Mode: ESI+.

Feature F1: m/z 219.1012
91.055 : 18 [C7H7+]
129.070 : 48 [C10H9+ (C3H6O3 lost)]
131.085 : 46 [C10H11+ (C3H4O3 lost)]
133.101 : 19 [C10H13+ (C3H2O3 lost)]
141.070 : 37 [C11H9+ (C2H6O3 lost)]
157.065 : 22 [C11H9O+ (C2H6O2 lost)]
158.073 : 21 [C11H10O+•]
159.080 : 30 [C11H11O+ (C2H4O2 lost)]
174.067 : 79 [C11H10O2+•]
186.067 : 22 [C12H10O2+•]
189.091 : 93 [C12H13O2+ (CH2O lost)]
201.091 : 42 [C13H13O2+ (H2O lost)]
203.143 : 32
219.101 : 100 [precursor]
What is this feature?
Ion formula C13H15O3+; adduct and structure open. Estimated probability 1.00. CE 27.5.

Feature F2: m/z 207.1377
67.055 : 23 [C5H7+]
79.055 : 43 [C6H7+]
81.070 : 21 [C6H9+]
91.055 : 56 [C7H7+]
93.070 : 100 [C7H9+]
95.050 : 16 [C6H7O+]
105.070 : 27 [C8H9+]
107.086 : 9 [C8H11+]
119.086 : 15 [C9H11+ (C4H8O2 lost)]
129.070 : 9 [C10H9+ (C3H10O2 lost)]
147.117 : 52 [C11H15+ (C2H4O2 lost)]
171.117 : 16 [C13H15+ (2 H2O lost)]
189.127 : 9 [C13H17O+ (H2O lost)]
207.138 : 14 [precursor]
Best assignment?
Ion formula C13H19O2+; adduct and structure open. Estimated probability 1.00. CE 27.5.

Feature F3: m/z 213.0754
79.055 : 3
94.042 : 2
95.050 : 3
122.036 : 2
123.044 : 3
137.023 : 2
151.039 : 9 [C8H7O3+ (C2H6O2 lost)]
152.047 : 7
155.070 : 2
180.042 : 2
183.029 : 2
195.065 : 100 [C10H11O4+ (H2O lost)]
196.068 : 2
198.052 : 6
Annotation?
C10H13O5+; most likely C10H12O5 as [M+H]+. No structure assigned. Estimated probability 0.82. CE 27.5.
Ranked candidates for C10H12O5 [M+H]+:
  2,4,5-trimethoxybenzoic acid, COc1cc(OC)c(C(=O)O)cc1OC, p=0.12
  2,3,4-trimethoxybenzoic acid, COc1ccc(C(=O)O)c(OC)c1OC, p=0.12
  not listed, p=0.76

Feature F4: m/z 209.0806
69.034 : 56 [C4H5O+]
79.055 : 30 [C6H7+]
91.055 : 60 [C7H7+]
93.070 : 35 [C7H9+]
95.050 : 31 [C6H7O+]
103.055 : 32 [C8H7+]
106.042 : 64 [C7H6O+•]
107.086 : 25 [C8H11+]
109.065 : 21 [C7H9O+]
121.065 : 88 [C8H9O+ (C3H4O3 lost)]
131.049 : 23 [C9H7O+ (C2H6O3 lost)]
149.060 : 100 [C9H9O2+ (C2H4O2 lost)]
177.054 : 76 [C10H9O3+ (CH4O lost)]
209.079 : 29 [precursor]
What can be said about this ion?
Ion formula C11H13O4+; adduct and structure open. Estimated probability 1.00. CE 27.5.

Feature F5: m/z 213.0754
79.055 : 3
94.042 : 2
95.050 : 2
122.037 : 2
123.044 : 3
124.052 : 1
137.023 : 2
151.039 : 7 [C8H7O3+ (C2H6O2 lost)]
152.047 : 7
155.070 : 2
183.029 : 2
195.065 : 100 [C10H11O4+ (H2O lost)]
196.069 : 2
198.052 : 6
What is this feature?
C10H13O5+; most likely C10H12O5 as [M+H]+. No structure assigned. Estimated probability 0.82. CE 27.5.
Ranked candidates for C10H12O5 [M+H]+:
  2,4,5-trimethoxybenzoic acid, COc1cc(OC)c(C(=O)O)cc1OC, p=0.12
  2,3,4-trimethoxybenzoic acid, COc1ccc(C(=O)O)c(OC)c1OC, p=0.12
  not listed, p=0.76

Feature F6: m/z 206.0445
105.034 : 1
132.044 : 2
150.055 : 2
178.050 : 100 [C9H8NO3+ (CO lost)]
179.053 : 1
206.045 : 43 [precursor]
Which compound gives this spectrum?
C10H8NO4+; most likely C10H7NO4 as [M+H]+. No structure assigned. Likely class: Quinolines and derivatives. Estimated probability 0.99. CE 27.5.
Ranked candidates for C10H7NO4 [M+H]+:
  xanthurenic acid, O=C(O)c1cc(O)c2cccc(O)c2n1, p=0.36
  6-hydroxykynurenic acid, O=C(O)c1cc(=O)c2cc(O)ccc2[nH]1, p=0.04
  not listed, p=0.60

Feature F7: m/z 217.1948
67.055 : 12 [C5H7+]
69.071 : 12 [C5H9+]
81.070 : 17 [C6H9+]
95.086 : 42 [C7H11+]
105.070 : 26 [C8H9+]
107.086 : 21 [C8H11+]
109.101 : 32 [C8H13+]
119.086 : 24 [C9H11+ (C7H14 lost)]
121.101 : 24 [C9H13+ (C7H12 lost)]
123.117 : 14 [C9H15+ (C7H10 lost)]
133.101 : 13 [C10H13+ (C6H12 lost)]
147.117 : 19 [C11H15+ (C5H10 lost)]
161.132 : 37 [C12H17+ (C4H8 lost)]
217.195 : 100 [precursor]
Which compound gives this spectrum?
Ion formula C16H25+; adduct and structure open. Estimated probability 1.00. CE 27.5.

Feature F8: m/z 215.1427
131.085 : 18 [C10H11+ (C5H8O lost)]
142.077 : 12 [C11H10+•]
143.085 : 14 [C11H11+ (C4H8O lost)]
145.101 : 24 [C11H13+ (C4H6O lost)]
156.093 : 11 [C12H12+•]
157.101 : 41 [C12H13+ (C3H6O lost)]
158.109 : 12 [C12H14+•]
169.101 : 11 [C13H13+ (C2H6O lost)]
171.117 : 11 [C13H15+ (C2H4O lost)]
173.096 : 14 [C12H13O+ (C3H6 lost)]
173.132 : 31 [C13H17+ (C2H2O lost)]
182.109 : 23 [C14H14+•]
197.132 : 32 [C15H17+ (H2O lost)]
215.143 : 100 [precursor]
What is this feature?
Ion formula C15H19O+; adduct and structure open. Estimated probability 1.00. CE 27.5.

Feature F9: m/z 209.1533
79.055 : 18 [C6H7+]
81.070 : 37 [C6H9+]
93.070 : 18 [C7H9+]
95.050 : 40 [C6H7O+]
97.065 : 19 [C6H9O+]
107.086 : 24 [C8H11+]
109.065 : 100 [C7H9O+]
109.101 : 25 [C8H13+]
121.101 : 29 [C9H13+ (C4H8O2 lost)]
133.101 : 38 [C10H13+ (C3H8O2 lost)]
153.091 : 26 [C9H13O2+ (C4H8 lost)]
173.132 : 20 [C13H17+ (2 H2O lost)]
191.143 : 31 [C13H19O+ (H2O lost)]
209.153 : 34 [precursor]
What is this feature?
Ion formula C13H21O2+; adduct and structure open. Estimated probability 1.00. CE 27.5.

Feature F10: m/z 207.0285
89.039 : 2 [C7H5+]
91.055 : 8 [C7H7+]
105.034 : 4 [C7H5O+]
119.049 : 7 [C8H7O+ (C2O4 lost)]
121.029 : 3 [C7H5O2+ (C3H2O3 lost)]
123.044 : 33 [C7H7O2+ (C3O3 lost)]
133.028 : 24 [C8H5O2+ (C2H2O3 lost)]
135.044 : 4 [C8H7O2+ (C2O3 lost)]
147.044 : 5
151.039 : 7 [C8H7O3+ (C2O2 lost)]
161.023 : 2 [C9H5O3+ (CH2O2 lost)]
175.039 : 5
179.034 : 27 [C9H7O4+ (CO lost)]
207.029 : 100 [precursor]
Identity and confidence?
Ion formula C10H7O5+; adduct and structure open. Estimated probability 0.99. CE 27.5.

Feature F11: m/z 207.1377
53.039 : 9 [C4H5+]
67.055 : 26 [C5H7+]
79.055 : 50 [C6H7+]
81.070 : 23 [C6H9+]
91.055 : 56 [C7H7+]
93.070 : 100 [C7H9+]
95.050 : 17 [C6H7O+]
105.070 : 32 [C8H9+]
107.086 : 10 [C8H11+]
119.086 : 15 [C9H11+ (C4H8O2 lost)]
147.117 : 56 [C11H15+ (C2H4O2 lost)]
171.117 : 21 [C13H15+ (2 H2O lost)]
189.127 : 10 [C13H17O+ (H2O lost)]
207.138 : 19 [precursor]
What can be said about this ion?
Ion formula C13H19O2+; adduct and structure open. Estimated probability 1.00. CE 27.5.

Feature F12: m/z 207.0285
85.029 : 3
91.055 : 10 [C7H7+]
105.034 : 3 [C7H5O+]
105.070 : 4
119.049 : 9 [C8H7O+ (C2O4 lost)]
119.086 : 4
123.044 : 28 [C7H7O2+ (C3O3 lost)]
133.028 : 23 [C8H5O2+ (C2H2O3 lost)]
135.044 : 3 [C8H7O2+ (C2O3 lost)]
147.044 : 8
151.039 : 7 [C8H7O3+ (C2O2 lost)]
175.039 : 8
179.034 : 27 [C9H7O4+ (CO lost)]
207.029 : 100 [precursor]
Identity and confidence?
Ion formula C10H7O5+; adduct and structure open. Estimated probability 0.99. CE 27.5.

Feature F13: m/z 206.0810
91.055 : 17 [C7H7+]
118.065 : 100 [C8H8N+ from *c1c[nH]c2ccccc12]
119.049 : 13
130.065 : 74 [C9H8N+ indolylmethyl (quinolinium)]
132.081 : 24 [C9H10N+ from *Cc1c[nH]c2ccccc12]
142.065 : 10 [C10H8N+ (CH2O2 + H2O lost)]
144.081 : 14 [C10H10N+ (CH2O3 lost)]
146.060 : 46 [C9H8NO+ (C2H4O2 lost)]
147.044 : 9
160.075 : 46 [C10H10NO+ (CH2O2 lost)]
170.060 : 41 [C11H8NO+ (2 H2O lost)]
175.039 : 9
188.070 : 54 [C11H10NO2+ (H2O lost)]
206.081 : 34 [precursor]
Which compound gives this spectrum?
[M+H]+ of Indolelactic acid (C11H11NO3); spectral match. O=C(O)C(O)Cc1c[nH]c2ccccc12. (Organoheterocyclic compounds > Indoles and derivatives). CE 27.5.

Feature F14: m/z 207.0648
91.055 : 100 [C7H7+]
105.070 : 11 [C8H9+]
119.049 : 100 [C8H7O+ (C3H4O3 lost)]
136.052 : 12 [C8H8O2+•]
146.036 : 13 [C9H6O2+•]
147.044 : 82 [C9H7O2+ (C2H4O2 lost)]
149.023 : 27 [C8H5O3+ (C3H6O lost)]
151.075 : 15 [C9H11O2+ (C2O2 lost)]
164.047 : 33 [C9H8O3+•]
174.031 : 12 [C10H6O3+•]
175.039 : 69 [C10H7O3+ (CH4O lost)]
179.070 : 33 [C10H11O3+ (CO lost)]
192.041 : 24 [C10H8O4+•]
207.065 : 94 [precursor]
Identity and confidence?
Ion formula C11H11O4+; adduct and structure open. Estimated probability 1.00. CE 27.5.

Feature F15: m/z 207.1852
67.055 : 7 [C5H7+]
79.055 : 5 [C6H7+]
84.081 : 100 [C5H10N+]
91.055 : 22 [C7H7+]
96.081 : 5 [C6H10N+]
105.070 : 14 [C8H9+]
119.049 : 6
119.086 : 21 [C9H11+ (C4H12N2 lost)]
129.070 : 7
138.128 : 5 [C9H16N+ (C4H7N lost)]
143.085 : 6
147.044 : 5
147.080 : 23
207.186 : 20 [precursor]
Annotation?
Ion formula C13H23N2+; adduct and structure open. Estimated probability 0.99. CE 27.5.

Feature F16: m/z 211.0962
79.055 : 7 [C6H7+]
81.034 : 9 [C5H5O+]
81.070 : 8 [C6H9+]
91.055 : 8 [C7H7+]
95.086 : 6 [C7H11+]
109.101 : 8 [C8H13+]
150.067 : 10 [C9H10O2+•]
151.075 : 19 [C9H11O2+ (C2H4O2 lost)]
167.070 : 14 [C9H11O3+ (C2H4O lost)]
179.070 : 8 [C10H11O3+ (CH4O lost)]
181.049 : 22 [C9H9O4+ (C2H6 lost)]
181.086 : 14 [C10H13O3+ (CH2O lost)]
196.073 : 15 [C10H12O4+•]
211.096 : 100 [precursor]
What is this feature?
Ion formula C11H15O4+; adduct and structure open. Estimated probability 0.99. CE 27.5.
Ranked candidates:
  2,4,6-trimethoxy-3-methylbenzaldehyde, COc1cc(OC)c(C=O)c(OC)c1C as [M+H]+, p=0.07
  (2,3,4,6-tetramethoxyphenyl)methanol, COc1cc(OC)c(OC)c(OC)c1CO as [M+H-H2O]+, p=0.03
  (2,3,4,5-tetramethoxyphenyl)methanol, COc1cc(CO)c(OC)c(OC)c1OC as [M+H-H2O]+, p=0.03
  not listed, p=0.87

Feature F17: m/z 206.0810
91.055 : 17 [C7H7+]
118.065 : 100 [C8H8N+ from *c1c[nH]c2ccccc12]
119.049 : 13
130.065 : 74 [C9H8N+ indolylmethyl (quinolinium)]
132.081 : 24 [C9H10N+ from *Cc1c[nH]c2ccccc12]
142.065 : 10 [C10H8N+ (CH2O2 + H2O lost)]
144.081 : 14 [C10H10N+ (CH2O3 lost)]
146.060 : 46 [C9H8NO+ (C2H4O2 lost)]
147.044 : 9
160.075 : 46 [C10H10NO+ (CH2O2 lost)]
170.060 : 41 [C11H8NO+ (2 H2O lost)]
175.039 : 9
188.070 : 54 [C11H10NO2+ (H2O lost)]
206.081 : 34 [precursor]
Annotation?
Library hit: Indolelactic acid; C11H11NO3; [M+H]+; O=C(O)C(O)Cc1c[nH]c2ccccc12. Class: Organoheterocyclic compounds > Indoles and derivatives. CE 27.5.

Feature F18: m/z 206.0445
104.050 : 7 [C7H6N+]
123.044 : 2
132.044 : 28 [C8H6NO+ (C2H2O3 lost)]
133.028 : 2
144.044 : 2
149.023 : 2
150.026 : 3
150.055 : 2
160.038 : 3
162.055 : 2
178.050 : 100 [C9H8NO3+ (CO lost)]
179.053 : 2
191.142 : 2
206.045 : 69 [precursor]
Annotation?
Level 2: xanthurenic acid | C10H7NO4 | [M+H]+ | O=C(O)c1cc(O)c2cccc(O)c2n1. CE 27.5.

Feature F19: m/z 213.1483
55.055 : 75 [C4H7+]
67.055 : 32 [C5H7+]
71.050 : 77 [C4H7O+]
79.055 : 22 [C6H7+]
81.070 : 36 [C6H9+]
83.086 : 45 [C6H11+]
93.070 : 22 [C7H9+]
97.065 : 100 [C6H9O+]
97.102 : 64 [C7H13+]
107.086 : 21 [C8H11+]
125.096 : 41 [C8H13O+ (C4H8O2 lost)]
195.065 : 20
195.138 : 44 [C12H19O2+ (H2O lost)]
213.148 : 94 [precursor]
What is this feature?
Ion formula C12H21O3+; adduct and structure open. Estimated probability 1.00. CE 27.5.

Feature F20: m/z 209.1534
55.055 : 67 [C4H7+]
81.070 : 22 [C6H9+]
83.050 : 100 [C5H7O+]
83.086 : 25 [C6H11+]
93.070 : 23 [C7H9+]
95.050 : 49 [C6H7O+]
107.086 : 39 [C8H11+]
109.065 : 78 [C7H9O+]
109.101 : 22 [C8H13+]
121.101 : 28 [C9H13+ (C4H8O2 lost)]
131.086 : 22 [C10H11+ (C3H10O2 lost)]
151.112 : 25 [C10H15O+ (C3H6O lost)]
167.143 : 51 [C11H19O+ (C2H2O lost)]
209.154 : 37 [precursor]
What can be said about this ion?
Ion formula C13H21O2+; adduct and structure open. Estimated probability 1.00. CE 27.5.

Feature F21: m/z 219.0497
55.019 : 7 [C3H3O+]
61.029 : 26 [C2H5O2+]
71.013 : 44 [C3H3O2+]
75.045 : 66 [C3H7O2+]
87.044 : 23 [C4H7O2+]
89.024 : 11 [C3H5O3+]
90.055 : 7
103.039 : 73 [C4H7O3+]
121.101 : 4
131.034 : 13 [C5H7O4+ (C3H4O3 lost)]
159.029 : 100 [C6H7O5+ (C2H4O2 lost)]
187.023 : 12 [C7H7O6+ (CH4O lost)]
203.143 : 15
219.049 : 9 [precursor]
What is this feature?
C8H11O7+; most likely C8H10O7 as [M+H]+. No structure assigned. Estimated probability 0.92. CE 27.5.

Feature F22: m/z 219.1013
91.055 : 17 [C7H7+]
129.070 : 42 [C10H9+ (C3H6O3 lost)]
131.086 : 42 [C10H11+ (C3H4O3 lost)]
141.070 : 36 [C11H9+ (C2H6O3 lost)]
157.065 : 23 [C11H9O+ (C2H6O2 lost)]
158.072 : 23 [C11H10O+•]
159.080 : 27 [C11H11O+ (C2H4O2 lost)]
169.065 : 15 [C12H9O+ (CH6O2 lost)]
174.067 : 77 [C11H10O2+•]
186.067 : 19 [C12H10O2+•]
189.091 : 100 [C12H13O2+ (CH2O lost)]
201.091 : 42 [C13H13O2+ (H2O lost)]
203.143 : 14
219.101 : 92 [precursor]
Best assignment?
Ion formula C13H15O3+; adduct and structure open. Estimated probability 1.00. CE 27.5.

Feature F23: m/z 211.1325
67.055 : 17 [C5H7+]
69.071 : 22 [C5H9+ from *CC=CCC]
81.070 : 27 [C6H9+]
91.055 : 29 [C7H7+]
93.070 : 26 [C7H9+]
95.050 : 18 [C6H7O+]
105.070 : 31 [C8H9+]
109.065 : 25 [C7H9O+]
133.101 : 100 [C10H13+ (C2H6O3 lost)]
147.117 : 23 [C11H15+ (CH2O2 + H2O lost)]
151.112 : 56 [C10H15O+ from *C1CCC(=O)C1CC=CCC]
155.070 : 16 [C8H11O3+ from *CC1C(=O)CCC1CC(=O)O]
193.122 : 24 [C12H17O2+ (H2O lost)]
211.132 : 16 [precursor]
What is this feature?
[M+H]+, C12H18O3, CCC=CCC1C(=O)CCC1CC(=O)O, Jasmonic acid [level 2]. Compound class: Lipids and lipid-like molecules / Fatty Acyls. CE 27.5.

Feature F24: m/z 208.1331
55.055 : 4
58.066 : 10 [C3H8N+]
59.074 : 5
60.082 : 27 [C3H10N+]
79.055 : 23 [C6H7+]
91.055 : 5
93.070 : 4
95.049 : 4
103.055 : 63 [C8H7+]
107.049 : 43 [C7H7O+]
131.049 : 49 [C9H7O+ (C3H11NO lost)]
149.060 : 16
163.039 : 4
208.133 : 100 [precursor]
Identity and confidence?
Formula C12H17NO2, ion [M+H]+. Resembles Phenylalanine betaine (C[N+](C)(C)C(Cc1ccccc1)C(=O)[O-]) but not peak for peak; possibly an isomer. Belongs to Carboxylic acids and derivatives. CE 27.5.

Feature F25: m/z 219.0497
55.019 : 8 [C3H3O+]
61.029 : 28 [C2H5O2+]
71.013 : 51 [C3H3O2+]
75.045 : 71 [C3H7O2+]
87.045 : 22 [C4H7O2+]
89.024 : 11 [C3H5O3+]
90.055 : 9
103.039 : 77 [C4H7O3+]
131.034 : 15 [C5H7O4+ (C3H4O3 lost)]
133.101 : 3
159.029 : 100 [C6H7O5+ (C2H4O2 lost)]
187.024 : 11 [C7H7O6+ (CH4O lost)]
203.143 : 15
219.049 : 8 [precursor]
Annotation?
C8H11O7+; most likely C8H10O7 as [M+H]+. No structure assigned. Estimated probability 0.92. CE 27.5.

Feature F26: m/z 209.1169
69.034 : 38 [C4H5O+]
79.055 : 43 [C6H7+]
91.055 : 29 [C7H7+]
93.070 : 32 [C7H9+]
107.049 : 29 [C7H7O+]
107.086 : 54 [C8H11+]
121.065 : 29 [C8H9O+ (C4H8O2 lost)]
121.101 : 35 [C9H13+ (C3H4O3 lost)]
131.086 : 86 [C10H11+ (C2H6O3 lost)]
145.101 : 41 [C11H13+ (CH2O2 + H2O lost)]
149.096 : 100 [C10H13O+ (C2H4O2 lost)]
163.112 : 36 [C11H15O+ (CH2O2 lost)]
191.107 : 55 [C12H15O2+ (H2O lost)]
209.117 : 69 [precursor]
Which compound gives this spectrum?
Ion formula C12H17O3+; adduct and structure open. Estimated probability 1.00. CE 27.5.

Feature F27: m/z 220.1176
57.071 : 7 [C4H9+]
70.029 : 8 [C3H4NO+]
72.045 : 15 [C3H6NO+]
85.065 : 11 [C5H9O+]
90.055 : 100 [C3H8NO2+]
95.050 : 7 [C6H7O+]
98.024 : 16 [C4H4NO2+]
103.076 : 8 [C5H11O2+ from *C(O)C(C)(C)CO]
116.034 : 15 [C4H6NO3+ from *C(=O)NCCC(=O)O]
124.076 : 18 [C7H10NO+ (C2H8O4 lost)]
142.086 : 7 [C7H12NO2+ (C2H6O3 lost)]
184.097 : 19 [C9H14NO3+ (2 H2O lost)]
202.107 : 28 [C9H16NO4+ (H2O lost)]
220.118 : 23 [precursor]
What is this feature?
[M+H]+, C9H17NO5, CC(C)(CO)C(O)C(=O)NCCC(=O)O, pantothenic acid [level 2]. Class: Organic oxygen compounds / Organooxygen compounds. CE 27.5.

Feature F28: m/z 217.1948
55.055 : 26 [C4H7+]
67.055 : 24 [C5H7+]
81.070 : 39 [C6H9+]
95.086 : 46 [C7H11+]
105.070 : 55 [C8H9+]
107.086 : 37 [C8H11+]
109.101 : 52 [C8H13+]
119.086 : 61 [C9H11+ (C7H14 lost)]
121.101 : 28 [C9H13+ (C7H12 lost)]
133.101 : 38 [C10H13+ (C6H12 lost)]
147.117 : 38 [C11H15+ (C5H10 lost)]
155.070 : 29
161.132 : 61 [C12H17+ (C4H8 lost)]
217.195 : 100 [precursor]
Annotation?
Ion formula C16H25+; adduct and structure open. Estimated probability 1.00. CE 27.5.

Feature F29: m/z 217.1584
55.055 : 28 [C4H7+]
83.050 : 41 [C5H7O+]
93.070 : 32 [C7H9+]
95.050 : 52 [C6H7O+]
105.070 : 67 [C8H9+]
107.086 : 30 [C8H11+]
111.044 : 52
119.086 : 40 [C9H11+ (C6H10O lost)]
121.101 : 96 [C9H13+ (C6H8O lost)]
133.101 : 28 [C10H13+ (C5H8O lost)]
155.070 : 68
173.081 : 37
199.148 : 38 [C15H19+ (H2O lost)]
217.158 : 100 [precursor]
Annotation?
Ion formula C15H21O+; adduct and structure open. Estimated probability 1.00. CE 27.5.

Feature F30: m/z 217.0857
55.054 : 6 [C4H7+]
83.049 : 7 [C5H7O+]
105.070 : 4
111.044 : 9 [C6H7O2+]
119.086 : 6 [C9H11+ (C4H2O3 lost)]
128.062 : 5
129.055 : 3
129.070 : 4 [C10H9+ (C3H4O3 lost)]
133.065 : 3
155.070 : 14
173.080 : 7
174.068 : 12 [C11H10O2+•]
189.091 : 100 [C12H13O2+ (CO lost)]
217.086 : 33 [precursor]
Best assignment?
Ion formula C13H13O3+; adduct and structure open. Estimated probability 0.99. CE 27.5.
